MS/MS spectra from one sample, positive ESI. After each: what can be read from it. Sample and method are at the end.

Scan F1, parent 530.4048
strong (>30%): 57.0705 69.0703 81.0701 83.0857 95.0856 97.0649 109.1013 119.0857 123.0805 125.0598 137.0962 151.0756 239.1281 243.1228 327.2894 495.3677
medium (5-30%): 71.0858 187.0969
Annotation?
C29H56NO7+; most likely C29H52O7 as [M+NH4]+. No structure assigned. RT = 5.8 min.
Peak assignments: 495.3677 C29H51O6+ (loss of H2O + NH3) | 327.2894 C20H39O3+ | 243.1228 C12H19O5+ | 239.1281 C13H19O4+ | 187.0969 C9H15O4+ | 151.0756 C9H11O2+ | 137.0962 C9H13O+ | 125.0598 C7H9O2+ | 119.0857 C9H11+ | 109.1013 C8H13+ | 97.0649 C6H9O+ | 95.0856 C7H11+ | 83.0857 C6H11+ | 81.0701 C6H9+ | 71.0858 C5H11+ | 69.0703 C5H9+ | 57.0705 C4H9+

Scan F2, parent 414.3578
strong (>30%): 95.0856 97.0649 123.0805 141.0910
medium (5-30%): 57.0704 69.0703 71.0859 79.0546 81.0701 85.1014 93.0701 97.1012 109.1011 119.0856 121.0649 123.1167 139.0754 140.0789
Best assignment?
C24H48NO4+; most likely C24H44O4 as [M+NH4]+. No structure assigned. RT = 6.0 min.
Peak assignments: 141.0910 C8H13O2+ | 139.0754 C8H11O2+ | 123.1167 C9H15+ | 121.0649 C8H9O+ | 119.0856 C9H11+ | 109.1011 C8H13+ | 97.1012 C7H13+ | 97.0649 C6H9O+ | 95.0856 C7H11+ | 93.0701 C7H9+ | 85.1014 C6H13+ | 81.0701 C6H9+ | 79.0546 C6H7+ | 71.0859 C5H11+ | 69.0703 C5H9+ | 57.0704 C4H9+

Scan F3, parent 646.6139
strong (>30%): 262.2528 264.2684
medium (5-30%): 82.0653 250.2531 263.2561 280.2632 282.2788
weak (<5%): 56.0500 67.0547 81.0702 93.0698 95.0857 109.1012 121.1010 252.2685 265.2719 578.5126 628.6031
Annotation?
Level 3: Cer 42:3;O2 | C42H79NO3 | [M+H]+. Only the total of carbons and double bonds is known. RT = 7.2 min.
Peak assignments: 628.6031 C42H78NO2+ (loss of H2O) | 282.2788 C18H36NO+ | 280.2632 C18H34NO+ | 264.2684 C18H34N+ | 262.2528 C18H32N+ | 250.2531 C17H32N+ | 95.0857 C7H11+ | 82.0653 C5H8N+ | 81.0702 C6H9+

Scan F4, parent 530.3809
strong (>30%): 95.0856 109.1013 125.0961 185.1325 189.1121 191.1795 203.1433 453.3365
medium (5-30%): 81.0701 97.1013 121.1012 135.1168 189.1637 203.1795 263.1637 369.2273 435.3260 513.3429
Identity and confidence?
C32H52NO5+; most likely C32H48O5 as [M+NH4]+. No structure assigned. RT = 5.8 min.
Peak assignments: 453.3365 C30H45O3+ (loss of C2H7NO2) | 435.3260 C30H43O2+ (loss of C2H9NO3) | 263.1637 C16H23O3+ | 203.1795 C15H23+ | 203.1433 C14H19O+ | 191.1795 C14H23+ | 189.1637 C14H21+ | 189.1121 C9H17O4+ | 185.1325 C14H17+ | 135.1168 C10H15+ | 109.1013 C8H13+ | 97.1013 C7H13+ | 95.0856 C7H11+ | 81.0701 C6H9+

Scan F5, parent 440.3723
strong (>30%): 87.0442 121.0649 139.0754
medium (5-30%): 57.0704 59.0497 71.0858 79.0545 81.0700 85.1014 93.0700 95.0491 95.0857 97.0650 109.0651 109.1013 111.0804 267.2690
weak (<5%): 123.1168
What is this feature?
Level 4: C26H50NO4+. RT = 6.3 min.
Peak assignments: 267.2690 C18H35O+ | 139.0754 C8H11O2+ | 123.1168 C9H15+ | 121.0649 C8H9O+ | 111.0804 C7H11O+ | 109.1013 C8H13+ | 109.0651 C7H9O+ | 97.0650 C6H9O+ | 95.0857 C7H11+ | 95.0491 C6H7O+ | 93.0700 C7H9+ | 87.0442 C4H7O2+ | 85.1014 C6H13+ | 81.0700 C6H9+ | 79.0545 C6H7+ | 71.0858 C5H11+ | 59.0497 C3H7O+ | 57.0704 C4H9+

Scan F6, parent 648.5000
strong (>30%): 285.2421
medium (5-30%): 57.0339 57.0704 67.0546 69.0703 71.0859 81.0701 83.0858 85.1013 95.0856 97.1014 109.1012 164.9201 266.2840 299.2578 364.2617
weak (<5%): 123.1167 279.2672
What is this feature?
C35H71NO7P+; most likely C35H70NO7P as [M+H]+. No structure assigned. Class: Glycerophospholipids. RT = 7.7 min.
Peak assignments: 364.2617 C18H39NO4P+ | 299.2578 C18H35O3+ | 285.2421 C17H33O3+ | 279.2672 C19H35O+ | 266.2840 C18H36N+ | 123.1167 C9H15+ | 109.1012 C8H13+ | 97.1014 C7H13+ | 95.0856 C7H11+ | 85.1013 C6H13+ | 83.0858 C6H11+ | 81.0701 C6H9+ | 71.0859 C5H11+ | 69.0703 C5H9+ | 67.0546 C5H7+ | 57.0704 C4H9+ | 57.0339 C3H5O+

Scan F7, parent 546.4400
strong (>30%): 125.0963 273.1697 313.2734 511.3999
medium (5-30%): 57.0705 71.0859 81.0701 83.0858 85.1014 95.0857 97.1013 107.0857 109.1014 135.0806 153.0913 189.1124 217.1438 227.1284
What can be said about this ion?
C30H60NO7+; most likely C30H56O7 as [M+NH4]+. No structure assigned. RT = 6.1 min.
Peak assignments: 511.3999 C30H55O6+ (loss of H2O + NH3) | 313.2734 C19H37O3+ | 273.1697 C14H25O5+ | 227.1284 C12H19O4+ | 217.1438 C11H21O4+ | 189.1124 C9H17O4+ | 153.0913 C9H13O2+ | 109.1014 C8H13+ | 107.0857 C8H11+ | 97.1013 C7H13+ | 95.0857 C7H11+ | 85.1014 C6H13+ | 83.0858 C6H11+ | 81.0701 C6H9+ | 71.0859 C5H11+ | 57.0705 C4H9+
Structure candidates for C30H56O7 [M+NH4]+, most likely first: CCCCCCCCCCCCCCCC(=O)OCC(CO)OC(=O)CCCCCCCC(=O)OCC (in silico), p=0.06 | CCCCCCCCCCCCCCCC(=O)OC(CO)COC(=O)CCCCCCCC(=O)OCC (in silico), p=0.06 | CCCCCCCCCCCCCCCC(=O)OCC(O)COC(=O)CCCCCCCC(=O)OCC (in silico), p=0.04 | other, p=0.84

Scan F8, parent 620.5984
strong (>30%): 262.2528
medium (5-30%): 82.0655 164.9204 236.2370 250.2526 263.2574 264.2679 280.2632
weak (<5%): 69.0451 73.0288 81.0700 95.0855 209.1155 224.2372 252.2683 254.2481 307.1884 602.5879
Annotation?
C40H78NO3+; most likely C40H77NO3 as [M+H]+. No structure assigned. RT = 7.2 min.
Peak assignments: 602.5879 C40H76NO2+ (loss of H2O) | 280.2632 C18H34NO+ | 264.2679 C18H34N+ | 262.2528 C18H32N+ | 250.2526 C17H32N+ | 236.2370 C16H30N+ | 95.0855 C7H11+ | 82.0655 C5H8N+

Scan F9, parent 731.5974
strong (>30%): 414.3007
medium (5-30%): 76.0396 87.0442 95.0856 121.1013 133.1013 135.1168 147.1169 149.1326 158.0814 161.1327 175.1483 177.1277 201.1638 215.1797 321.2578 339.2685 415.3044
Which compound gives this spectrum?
C44H79N2O6+; most likely C44H75NO6 as [M+NH4]+. No structure assigned. Class: Steroids and steroid derivatives. RT = 6.7 min.
Peak assignments: 414.3007 C26H40NO3+ | 339.2685 C24H35O+ | 321.2578 C24H33+ | 215.1797 C16H23+ | 201.1638 C15H21+ | 177.1277 C12H17O+ | 175.1483 C13H19+ | 161.1327 C12H17+ | 158.0814 C7H12NO3+ | 149.1326 C11H17+ | 147.1169 C11H15+ | 135.1168 C10H15+ | 95.0856 C7H11+ | 87.0442 C4H7O2+ | 76.0396 C2H6NO2+
Structure candidates for C44H75NO6 [M+NH4]+, most likely first: CCCCCCCCC=CCCCCCCCC(=O)OC1CCC2(C)C(C1)CC(O)C1C2CCC2(C)C(C(C)CCC(=O)NCC(=O)O)CCC12 (in silico), p=0.11 | CCCCCCCCC=CCCCCCCCC(=O)OC1CCC2(C)C(CCC3C2CC(O)C2(C)C(C(C)CCC(=O)NCC(=O)O)CCC32)C1 (in silico), p=0.04 | CCCCCCC(O)CC=CCCCCCCCC(=O)OC1CC2C(CCC3CCCCC32C)C2CCC(C(C)CCC(=O)NCC(=O)O)C12C (in silico), p=0.03 | other, p=0.82

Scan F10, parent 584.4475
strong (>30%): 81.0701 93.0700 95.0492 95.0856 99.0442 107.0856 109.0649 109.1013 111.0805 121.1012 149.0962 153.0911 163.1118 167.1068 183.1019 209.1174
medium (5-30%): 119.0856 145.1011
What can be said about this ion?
Composition C33H62NO7+; not identified further. RT = 5.8 min.
Peak assignments: 209.1174 C12H17O3+ | 183.1019 C10H15O3+ | 167.1068 C10H15O2+ | 163.1118 C11H15O+ | 153.0911 C9H13O2+ | 145.1011 C11H13+ | 119.0856 C9H11+ | 111.0805 C7H11O+ | 109.1013 C8H13+ | 109.0649 C7H9O+ | 107.0856 C8H11+ | 99.0442 C5H7O2+ | 95.0856 C7H11+ | 95.0492 C6H7O+ | 93.0700 C7H9+ | 81.0701 C6H9+

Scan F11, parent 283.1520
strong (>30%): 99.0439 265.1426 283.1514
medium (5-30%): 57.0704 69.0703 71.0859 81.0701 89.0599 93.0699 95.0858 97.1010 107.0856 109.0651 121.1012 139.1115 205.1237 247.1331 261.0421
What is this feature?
Composition C13H24NaO5+; not identified further. Another ion of the same compound would help confirm this. RT = 8.1 min.
Peak assignments: 283.1514 C13H24NaO5+ precursor | 265.1426 C13H22NaO4+ (loss of H2O) | 139.1115 C9H15O+ | 109.0651 C7H9O+ | 107.0856 C8H11+ | 99.0439 C5H7O2+ | 97.1010 C7H13+ | 95.0858 C7H11+ | 93.0699 C7H9+ | 89.0599 C4H9O2+ | 81.0701 C6H9+ | 71.0859 C5H11+ | 69.0703 C5H9+ | 57.0704 C4H9+

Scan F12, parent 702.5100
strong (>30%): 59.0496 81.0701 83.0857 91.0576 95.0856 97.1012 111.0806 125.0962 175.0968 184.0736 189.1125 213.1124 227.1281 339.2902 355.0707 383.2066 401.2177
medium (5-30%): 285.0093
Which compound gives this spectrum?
Fragments are those of a phosphatidylcholine. Mass fits PC 30:2, C38H72NO8P, as [M+H]+. RT = 6.0 min.
Peak assignments: 339.2902 C21H39O3+ | 227.1281 C12H19O4+ | 213.1124 C11H17O4+ | 189.1125 C9H17O4+ | 184.0736 C5H15NO4P+ | 175.0968 C8H15O4+ | 111.0806 C7H11O+ | 97.1012 C7H13+ | 95.0856 C7H11+ | 83.0857 C6H11+ | 81.0701 C6H9+ | 59.0496 C3H7O+

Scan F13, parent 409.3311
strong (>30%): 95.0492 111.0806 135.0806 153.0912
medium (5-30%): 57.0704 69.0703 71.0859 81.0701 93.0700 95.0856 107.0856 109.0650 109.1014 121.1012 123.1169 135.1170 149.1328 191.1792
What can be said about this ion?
Composition C25H45O4+; not identified further. RT = 5.8 min.
Peak assignments: 191.1792 C14H23+ | 153.0912 C9H13O2+ | 149.1328 C11H17+ | 135.1170 C10H15+ | 123.1169 C9H15+ | 111.0806 C7H11O+ | 109.1014 C8H13+ | 109.0650 C7H9O+ | 107.0856 C8H11+ | 95.0856 C7H11+ | 95.0492 C6H7O+ | 93.0700 C7H9+ | 81.0701 C6H9+ | 71.0859 C5H11+ | 69.0703 C5H9+ | 57.0704 C4H9+

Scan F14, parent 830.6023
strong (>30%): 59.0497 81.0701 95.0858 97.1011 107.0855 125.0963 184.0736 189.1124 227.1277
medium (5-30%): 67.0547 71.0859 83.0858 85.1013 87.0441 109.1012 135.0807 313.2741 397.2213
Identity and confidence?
Formula only (level 4): ion C49H85NO7P+; adduct uncertain. RT = 6.2 min.
Peak assignments: 313.2741 C19H37O3+ | 227.1277 C12H19O4+ | 189.1124 C9H17O4+ | 184.0736 C5H15NO4P+ | 109.1012 C8H13+ | 107.0855 C8H11+ | 97.1011 C7H13+ | 95.0858 C7H11+ | 87.0441 C4H7O2+ | 85.1013 C6H13+ | 83.0858 C6H11+ | 81.0701 C6H9+ | 71.0859 C5H11+ | 67.0547 C5H7+ | 59.0497 C3H7O+

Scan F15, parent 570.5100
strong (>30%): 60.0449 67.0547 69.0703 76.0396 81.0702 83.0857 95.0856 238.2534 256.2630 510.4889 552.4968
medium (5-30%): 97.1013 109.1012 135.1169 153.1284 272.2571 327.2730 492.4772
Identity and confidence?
Composition C34H68NO5+; not identified further. RT = 7.3 min.
Peak assignments: 552.4968 C34H66NO4+ (loss of H2O) | 510.4889 C32H64NO3+ (loss of C2H4O2) | 492.4772 C32H62NO2+ (loss of C2H6O3) | 256.2630 C16H34NO+ | 238.2534 C16H32N+ | 153.1284 C10H17O+ | 135.1169 C10H15+ | 109.1012 C8H13+ | 97.1013 C7H13+ | 95.0856 C7H11+ | 83.0857 C6H11+ | 81.0702 C6H9+ | 76.0396 C2H6NO2+ | 69.0703 C5H9+ | 67.0547 C5H7+ | 60.0449 C2H6NO+

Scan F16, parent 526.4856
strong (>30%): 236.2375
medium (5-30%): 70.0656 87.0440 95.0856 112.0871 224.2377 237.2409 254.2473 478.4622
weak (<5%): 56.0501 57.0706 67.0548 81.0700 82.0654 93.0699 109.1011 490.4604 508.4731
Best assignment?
Composition C32H64NO4+; not identified further. RT = 6.7 min.
Peak assignments: 490.4604 C32H60NO2+ (loss of 2 H2O) | 478.4622 C31H60NO2+ (loss of CH4O2) | 254.2473 C16H32NO+ | 236.2375 C16H30N+ | 224.2377 C15H30N+ | 95.0856 C7H11+ | 87.0440 C4H7O2+ | 81.0700 C6H9+ | 70.0656 C4H8N+

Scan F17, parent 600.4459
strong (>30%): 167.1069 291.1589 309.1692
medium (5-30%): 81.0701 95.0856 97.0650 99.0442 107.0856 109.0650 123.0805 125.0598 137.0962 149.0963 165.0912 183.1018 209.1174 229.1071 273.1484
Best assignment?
C33H62NO8+; most likely C33H58O8 as [M+NH4]+. No structure assigned. RT = 6.0 min.
Peak assignments: 309.1692 C17H25O5+ | 291.1589 C17H23O4+ | 273.1484 C17H21O3+ | 229.1071 C11H17O5+ | 209.1174 C12H17O3+ | 183.1018 C10H15O3+ | 167.1069 C10H15O2+ | 165.0912 C10H13O2+ | 137.0962 C9H13O+ | 125.0598 C7H9O2+ | 109.0650 C7H9O+ | 107.0856 C8H11+ | 99.0442 C5H7O2+ | 97.0650 C6H9O+ | 95.0856 C7H11+ | 81.0701 C6H9+

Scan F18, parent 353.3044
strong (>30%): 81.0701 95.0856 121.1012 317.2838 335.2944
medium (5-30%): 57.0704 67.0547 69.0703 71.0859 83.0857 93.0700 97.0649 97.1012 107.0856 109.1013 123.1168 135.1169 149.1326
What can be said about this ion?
Composition C22H41O3+; not identified further. RT = 5.6 min.
Peak assignments: 335.2944 C22H39O2+ (loss of H2O) | 317.2838 C22H37O+ (loss of 2 H2O) | 149.1326 C11H17+ | 135.1169 C10H15+ | 123.1168 C9H15+ | 109.1013 C8H13+ | 107.0856 C8H11+ | 97.1012 C7H13+ | 97.0649 C6H9O+ | 95.0856 C7H11+ | 93.0700 C7H9+ | 83.0857 C6H11+ | 81.0701 C6H9+ | 71.0859 C5H11+ | 69.0703 C5H9+ | 67.0547 C5H7+ | 57.0704 C4H9+

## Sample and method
Species: Homo sapiens
Mass spectrometer: Q Exactive
Study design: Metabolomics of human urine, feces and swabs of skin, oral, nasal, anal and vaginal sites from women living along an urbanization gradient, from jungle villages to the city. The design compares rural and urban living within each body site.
Extract: ethanol-water (9:1)
Material: feces
Clinical group: healthy
Method: C18 positive ESI, Q Exactive
Study: Amerindians UrbanizationGradient
Repository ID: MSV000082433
